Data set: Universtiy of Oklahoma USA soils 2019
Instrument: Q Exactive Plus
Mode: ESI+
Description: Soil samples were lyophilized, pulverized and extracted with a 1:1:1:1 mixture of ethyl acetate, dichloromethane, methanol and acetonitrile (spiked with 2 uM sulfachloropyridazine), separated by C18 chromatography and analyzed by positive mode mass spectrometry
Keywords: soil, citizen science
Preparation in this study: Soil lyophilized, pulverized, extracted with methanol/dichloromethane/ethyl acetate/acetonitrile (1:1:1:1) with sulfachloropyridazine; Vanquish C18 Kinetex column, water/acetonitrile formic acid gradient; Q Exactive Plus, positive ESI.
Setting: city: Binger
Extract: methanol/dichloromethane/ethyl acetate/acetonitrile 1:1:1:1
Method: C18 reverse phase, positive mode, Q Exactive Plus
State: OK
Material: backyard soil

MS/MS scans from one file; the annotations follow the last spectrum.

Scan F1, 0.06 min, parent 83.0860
dominant [30-100%]: 55.055 [C4H7+ (loss of C2H4)] | intermediate [5-30%]: 83.086 [precursor] | minor [0-5%]: 53.039 [C4H5+ (loss of C2H6)]
Scan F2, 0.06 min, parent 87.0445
dominant [30-100%]: 87.044 [precursor] | intermediate [5-30%]: 59.050 [C3H7O+ (loss of CO)],69.034 [C4H5O+ (loss of H2O)],69.070 | minor [0-5%]: 53.003 [C3HO+ (loss of CH6O)],55.018 [C3H3O+ (loss of CH4O)],70.074
Scan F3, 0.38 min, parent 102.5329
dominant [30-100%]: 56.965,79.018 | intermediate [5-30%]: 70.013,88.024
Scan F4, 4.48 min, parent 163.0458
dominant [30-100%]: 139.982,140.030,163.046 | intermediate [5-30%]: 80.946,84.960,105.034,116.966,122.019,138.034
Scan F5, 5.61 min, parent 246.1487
dominant [30-100%]: 111.044 [C6H7O2+] | intermediate [5-30%]: 94.065 [C6H8N+],146.060 [C9H8NO+],158.097 [C11H12N+ (loss of C4H8O2)],186.091 [C12H12NO+ (loss of C3H8O)],204.102 [C12H14NO2+ (loss of C3H6)],246.149 [precursor] | minor [0-5%]: 193.947
Scan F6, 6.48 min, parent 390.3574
dominant [30-100%]: 390.357 [precursor] | intermediate [5-30%]: 70.066 [C4H8N+],86.061 [C4H8NO+],88.076 [C4H10NO+],130.086 [C6H12NO2+],204.159 [C10H22NO3+] | minor [0-5%]: 57.071 [C4H9+],58.066 [C3H8N+],71.086 [C5H11+],75.045 [C3H7O2+],82.066 [C5H8N+],112.076 [C6H10NO+],114.092 [C6H12NO+],137.158,141.914,147.820,160.133 [C8H18NO2+],186.148 [C10H20NO2+],203.918,257.174,316.285 [C18H38NO3+ (loss of C4H10O)]
Scan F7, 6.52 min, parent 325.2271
dominant [30-100%]: 281.164 [C18H21N2O+ (loss of C3H8)],325.227 [precursor] | intermediate [5-30%]: 148.076 [C9H10NO+],176.107 [C11H14NO+],253.133 [C16H17N2O+ (loss of C5H12)],296.188 [C19H24N2O+•]
Scan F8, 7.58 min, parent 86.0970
dominant [30-100%]: 86.097 [precursor] | intermediate [5-30%]: 58.066 [C3H8N+ (loss of C2H4)],69.034,69.070 [C5H9+ (loss of NH3)] | minor [0-5%]: 57.058
Scan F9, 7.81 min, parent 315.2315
dominant [30-100%]: 315.231 [precursor] | intermediate [5-30%]: 117.070 [C9H9+],123.117 [C9H15+],177.091 [C11H13O2+],185.096 [C13H13O+],273.185 [C18H25O2+ (loss of C3H6)] | minor [0-5%]: 59.086 [C4H11+],69.071 [C5H9+],73.049,81.070 [C6H9+],86.044,89.869,91.054 [C7H7+],105.034 [C7H5O+],121.102 [C9H13+],125.091,141.844,149.059 [C9H9O2+],173.095,187.112 [C13H15O+],213.126 [C15H17O+],219.138 [C14H19O2+ (loss of C7H12)],224.241,227.142 [C16H19O+ (loss of C5H12O)],312.687
Scan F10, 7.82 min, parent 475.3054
dominant [30-100%]: 87.045 [C4H7O2+],173.132 [C13H17+],327.232 [C22H31O2+] | intermediate [5-30%]: 131.085 [C10H11+],143.085 [C11H11+],159.116 [C12H15+],185.132 [C14H17+],251.046,255.212 [C19H27+],363.171
Scan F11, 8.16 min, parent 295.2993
dominant [30-100%]: 55.055 [C4H7+],57.034 [C3H5O+],57.071 [C4H9+],67.055 [C5H7+],69.070 [C5H9+],81.070 [C6H9+],85.102 [C6H13+],90.977,95.086 [C7H11+],97.101 [C7H13+],109.101 [C8H13+],113.096 [C7H13O+],123.117 [C9H15+],295.300 [precursor] | intermediate [5-30%]: 71.086 [C5H11+],83.086 [C6H11+],85.065 [C5H9O+],91.054,111.117 [C8H15+],137.131,158.964,165.163 [C12H21+],177.981,193.196 [C14H25+],213.112,252.815,277.288 [C20H37+ (loss of H2O)]
Scan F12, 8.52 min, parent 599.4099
dominant [30-100%]: 175.112 [C12H15O+],189.127 [C13H17O+],599.408 [precursor] | intermediate [5-30%]: 133.065 [C9H9O+],147.080 [C10H11O+],149.096 [C10H13O+],159.080 [C11H11O+],161.096 [C11H13O+],187.112 [C13H15O+],201.127 [C14H17O+],213.127 [C15H17O+],229.159 [C16H21O+],255.136,285.221 [C20H29O+],297.184 [C20H25O2+],315.194 [C20H27O3+],461.270 [C30H37O4+] | minor [0-5%]: 69.071 [C5H9+],81.070 [C6H9+],83.086 [C6H11+],121.065 [C8H9O+],123.117 [C9H15+],145.064 [C10H9O+],163.111 [C11H15O+],171.080 [C12H11O+],173.096 [C12H13O+],189.091 [C12H13O2+],203.142,211.111 [C15H15O+],215.105,215.142 [C15H19O+],227.143 [C16H19O+],241.122 [C16H17O2+],255.176 [C18H23O+],285.188,463.319 [C31H43O3+]

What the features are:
F1 (83.0860): Ion formula C6H11+; adduct and structure open.
F2 (87.0445): Likely formula C4H6O2 ([M+H]+, ion C4H7O2+).
Chance of each structure for C4H6O2 [M+H]+: gamma-Butyrolactone, O=C1CCCO1 0.12; Cyclopropane carboxylic acid, O=C(O)C1CC1 0.03; CC(=O)C(C)=O 0.03; none of these 0.82
F3 (102.5329): Unknown.
F4 (163.0458): Not annotated.
F5 (246.1487): Likely formula C15H19NO2 ([M+H]+, ion C15H20NO2+).
F6 (390.3574): Likely formula C22H47NO4 ([M+H]+, ion C22H48NO4+).
F7 (325.2271): Ion formula C21H29N2O+; adduct and structure open. Class: Benzene and substituted derivatives.
F8 (86.0970): Ion formula C5H12N+; adduct and structure open. Possibly formed in the source.
F9 (315.2315): Likely formula C21H30O2 ([M+H]+, ion C21H31O2+). Class: Prenol lipids.
Chance of each structure for C21H30O2 [M+H]+: O-Methyl sugiyl ether, COc1cc2c(cc1C(C)C)C(=O)CC1C(C)(C)CCCC21C 0.21; CC(C)c1cc2c(cc1OC=O)C1(C)CCCC(C)(C)C1CC2 0.04; CC(C)c1c(O)c(C=O)cc2c1CCC1C(C)(C)CCCC21C 0.03; none of these 0.72
F10 (475.3054): Likely formula C28H42O6 ([M+H]+, ion C28H43O6+).
Chance of each structure for C28H42O6 [M+H]+: CC(=O)OCCOCCOCCOC(=O)C1(C)CCCC2(C)c3ccc(C(C)C)cc3CCC12 (in silico) 0.21; none of these 0.79
F11 (295.2993): Ion formula C20H39O+; adduct and structure open.
F12 (599.4099): Ion formula C40H55O4+; adduct and structure open. Class: Prenol lipids.
